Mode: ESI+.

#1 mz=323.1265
81.070 9 = C6H9+, 83.085 4 = C6H11+, 95.085 11 = C7H11+, 107.085 5 = C8H11+, 109.101 9 = C8H13+,
121.101 4 = C9H13+, 123.116 6, 135.116 4, 149.132 3, 225.091 3 = C15H13O2+ (loss of C5H6O2),
253.121 6 = C17H17O2+ (loss of C3H2O2), 264.114 4 = C18H16O2+•, 278.129 8 = C19H18O2+•, 280.109 3 = C18H16O3+•, 281.116 20 = C18H17O3+ (loss of C2H2O),
295.132 20 = C19H19O3+ (loss of CO), 305.246 7, 323.126 100 = C20H19O4+ (precursor)
Identity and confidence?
The ion is C20H19O4+. Eluted at 5.6 min.

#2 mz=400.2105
83.049 26 = C5H7O+, 133.064 100 = C9H9O+, 233.117 42 = C14H17O3+
Identity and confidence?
Ion C23H30NO5+, likely [M+NH4]+ of C23H26O5; structure open. Likely class: Benzene and substituted derivatives. Eluted at 5.6 min.

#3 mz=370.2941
81.070 2, 85.101 24 = C6H13+, 86.060 10, 89.060 29, 93.070 8 = C7H9+,
95.049 3, 95.085 3, 109.101 3, 119.085 10 = C9H11+, 120.089 5,
121.064 73 = C8H9O+, 133.086 19, 139.075 7 = C8H11O2+, 147.080 4, 165.091 57 = C10H13O2+,
183.101 3, 209.117 3, 227.127 100 = C12H19O4+
Annotation?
The ion is C21H40NO4+. Likely class: Phenol ethers. Eluted at 5.6 min.

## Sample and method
Organism or sample type: Homo sapiens
MS platform: Q Exactive
Material: tooth powder
Method: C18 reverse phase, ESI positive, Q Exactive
Clinical group: no disease reported
Extract: methanol-water (1:1)
Data set: phase2 1000 teeth
Keywords: Teeth, Stains
